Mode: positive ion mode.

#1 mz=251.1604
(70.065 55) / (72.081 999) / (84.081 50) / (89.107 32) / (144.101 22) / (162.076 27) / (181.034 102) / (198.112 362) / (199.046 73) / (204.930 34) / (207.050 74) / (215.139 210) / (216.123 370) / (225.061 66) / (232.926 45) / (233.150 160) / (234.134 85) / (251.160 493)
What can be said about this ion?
Ion C10H23N2O5+, likely [M+H]+ of C10H22N2O5; structure open. Likely class: Organooxygen compounds. Retention 0.2 min.
Ranked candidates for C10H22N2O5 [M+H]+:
  NCCCCNCC(=O)C(O)C(O)C(O)CO (in silico) 5%
  NCCCCNC1C(O)OC(CO)C(O)C1O (in silico) 4%
  NCCCCNCC1(O)OC(CO)C(O)C1O (in silico) 4%
  NCCCCNC(C=O)C(O)C(O)C(O)CO (in silico) 3%
  none of these 84%
Assigned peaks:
  251.160 = C10H23N2O5+ (precursor)
  234.134 = C10H20NO5+ (loss of NH3)
  233.150 = C10H21N2O4+ (loss of H2O)
  216.123 = C10H18NO4+ (loss of H2O + NH3)
  215.139 = C10H19N2O3+ (loss of 2 H2O)
  198.112 = C10H16NO3+ (loss of 2 H2O + NH3)
  84.081 = C5H10N+
  72.081 = C4H10N+
  70.065 = C4H8N+

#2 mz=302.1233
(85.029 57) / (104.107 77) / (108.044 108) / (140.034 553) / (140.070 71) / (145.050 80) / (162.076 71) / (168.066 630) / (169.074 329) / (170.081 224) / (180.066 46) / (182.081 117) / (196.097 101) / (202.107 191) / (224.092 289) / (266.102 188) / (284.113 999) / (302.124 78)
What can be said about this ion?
Ion C13H20NO7+, likely [M+H]+ of C13H19NO7; structure open. Retention 0.5 min.
Assigned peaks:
  302.124 = C13H20NO7+ (precursor)
  284.113 = C13H18NO6+ (loss of H2O)
  266.102 = C13H16NO5+ (loss of 2 H2O)
  224.092 = C11H14NO4+ (loss of C2H6O3)
  202.107 = C9H16NO4+
  196.097 = C10H14NO3+
  182.081 = C9H12NO3+
  180.066 = C9H10NO3+
  170.081 = C8H12NO3+
  169.074 = C8H11NO3+•
  168.066 = C8H10NO3+
  162.076 = C6H12NO4+
  145.050 = C6H9O4+
  140.070 = C7H10NO2+
  140.034 = C6H6NO3+
  108.044 = C6H6NO+
  104.107 = C5H14NO+
  85.029 = C4H5O2+

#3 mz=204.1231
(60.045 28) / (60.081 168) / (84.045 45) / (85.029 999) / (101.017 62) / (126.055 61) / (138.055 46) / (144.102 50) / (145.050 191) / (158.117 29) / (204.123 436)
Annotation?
Composition C9H18NO4+; not identified further. Likely class: Carboxylic acids and derivatives. Retention 0.4 min.
Assigned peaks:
  204.123 = C9H18NO4+ (precursor)
  145.050 = C6H9O4+ (loss of C3H9N)
  144.102 = C7H14NO2+ (loss of C2H4O2)
  138.055 = C7H8NO2+ (loss of C2H10O2)
  126.055 = C6H8NO2+ (loss of C3H10O2)
  85.029 = C4H5O2+
  84.045 = C4H6NO+
  60.081 = C3H10N+

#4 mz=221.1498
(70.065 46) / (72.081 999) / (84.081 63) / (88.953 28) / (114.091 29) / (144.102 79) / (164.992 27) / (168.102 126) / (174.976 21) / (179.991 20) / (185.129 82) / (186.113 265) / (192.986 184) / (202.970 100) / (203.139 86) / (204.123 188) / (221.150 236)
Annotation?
Ion C9H21N2O4+, likely [M+H]+ of C9H20N2O4; structure open. Likely class: Organooxygen compounds. Retention 0.2 min.
Ranked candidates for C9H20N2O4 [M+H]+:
  NCCCCNCC(=O)C(O)C(O)CO (in silico) 18%
  2-(4-aminobutylamino)oxane-3,4,5-triol, NCCCCNC1OCC(O)C(O)C1O 7%
  none of these 75%
Assigned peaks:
  221.150 = C9H21N2O4+ (precursor)
  204.123 = C9H18NO4+ (loss of NH3)
  203.139 = C9H19N2O3+ (loss of H2O)
  186.113 = C9H16NO3+ (loss of H2O + NH3)
  185.129 = C9H17N2O2+ (loss of 2 H2O)
  168.102 = C9H14NO2+ (loss of 2 H2O + NH3)
  144.102 = C7H14NO2+ (loss of C2H7NO2)
  84.081 = C5H10N+
  72.081 = C4H10N+
  70.065 = C4H8N+

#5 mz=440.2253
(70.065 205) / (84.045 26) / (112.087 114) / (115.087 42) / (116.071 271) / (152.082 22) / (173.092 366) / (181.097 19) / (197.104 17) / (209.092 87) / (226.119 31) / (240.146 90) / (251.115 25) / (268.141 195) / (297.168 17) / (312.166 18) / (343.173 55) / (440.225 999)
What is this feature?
Ion C18H30N7O6+, likely [M+H]+ of C18H29N7O6; structure open. Likely class: Polypeptides. Retention 0.4 min.
Ranked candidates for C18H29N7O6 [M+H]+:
  N=C(N)NCCCC(NC(=O)C1CCC(=O)N1)C(=O)NCC(=O)N1CCCC1C(=O)O (in silico) 21%
  none of these 79%
Assigned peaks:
  440.225 = C18H30N7O6+ (precursor)
  343.173 = C13H23N6O5+ (loss of C5H7NO)
  297.168 = C12H21N6O3+
  268.141 = C11H18N5O3+
  251.115 = C11H15N4O3+
  240.146 = C10H18N5O2+
  226.119 = C10H16N3O3+
  209.092 = C10H13N2O3+
  197.104 = C8H13N4O2+
  181.097 = C9H13N2O2+
  173.092 = C7H13N2O3+
  152.082 = C7H10N3O+
  116.071 = C5H10NO2+
  115.087 = C5H11N2O+
  112.087 = C5H10N3+
  84.045 = C4H6NO+
  70.065 = C4H8N+

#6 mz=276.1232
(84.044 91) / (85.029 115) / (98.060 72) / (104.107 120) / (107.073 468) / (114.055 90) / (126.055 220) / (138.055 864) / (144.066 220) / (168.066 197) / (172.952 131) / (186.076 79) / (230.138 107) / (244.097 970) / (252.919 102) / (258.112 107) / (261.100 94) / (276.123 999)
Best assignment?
Composition C15H18NO4+; not identified further. Retention 0.5 min.
Assigned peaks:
  276.123 = C15H18NO4+ (precursor)
  258.112 = C15H16NO3+ (loss of H2O)
  244.097 = C14H14NO3+ (loss of CH4O)
  186.076 = C8H12NO4+ (loss of C7H6)
  168.066 = C8H10NO3+
  144.066 = C6H10NO3+
  138.055 = C7H8NO2+
  126.055 = C6H8NO2+
  114.055 = C5H8NO2+
  107.073 = C7H9N+•
  98.060 = C5H8NO+
  85.029 = C4H5O2+
  84.044 = C4H6NO+

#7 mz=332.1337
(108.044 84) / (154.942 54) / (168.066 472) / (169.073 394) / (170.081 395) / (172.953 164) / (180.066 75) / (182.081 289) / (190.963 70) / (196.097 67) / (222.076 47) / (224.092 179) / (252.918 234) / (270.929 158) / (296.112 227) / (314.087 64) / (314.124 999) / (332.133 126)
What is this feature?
Ion C14H22NO8+, likely [M+H]+ of C14H21NO8; structure open. Retention 0.5 min.
Assigned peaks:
  332.133 = C14H22NO8+ (precursor)
  314.124 = C14H20NO7+ (loss of H2O)
  296.112 = C14H18NO6+ (loss of 2 H2O)
  224.092 = C11H14NO4+
  222.076 = C11H12NO4+
  196.097 = C10H14NO3+
  182.081 = C9H12NO3+
  180.066 = C9H10NO3+
  170.081 = C8H12NO3+
  169.073 = C8H11NO3+•
  168.066 = C8H10NO3+
  108.044 = C6H6NO+

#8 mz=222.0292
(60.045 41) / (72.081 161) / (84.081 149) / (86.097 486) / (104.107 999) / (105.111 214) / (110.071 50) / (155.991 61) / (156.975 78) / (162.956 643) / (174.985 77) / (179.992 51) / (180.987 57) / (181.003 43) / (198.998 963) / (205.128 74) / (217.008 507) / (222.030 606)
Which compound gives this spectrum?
Phosphocholine, C[N+](C)(C)CCOP(=O)([O-])O; C5H14NO4P, [M+K]+. No standard was run. Retention 0.3 min.
Ranked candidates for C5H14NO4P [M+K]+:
  Phosphocholine, C[N+](C)(C)CCOP(=O)([O-])O 94%
  none of these 6%
Assigned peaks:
  222.030 = C5H14KNO4P+ (precursor)
  181.003 = C3H11KO4P+ (loss of C2H3N)
  162.956 = C2H5KO4P+ (loss of C3H9N)
  104.107 = C5H14NO+ choline
  86.097 = C5H12N+
  84.081 = C5H10N+
  72.081 = C4H10N+
  60.045 = C2H6NO+

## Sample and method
Sample origin: Homo sapiens
MS platform: Q Exactive
Sample metadata: method: C18 reverse phase, positive ESI, Q Exactive; extract: methanol-water (4:1); material: saliva swab; clinical group: Staphylococcus aureus device infection; treatment: bacteriophage therapy with antibiotics; time: day 23
Study: Bacteriophage
Keywords: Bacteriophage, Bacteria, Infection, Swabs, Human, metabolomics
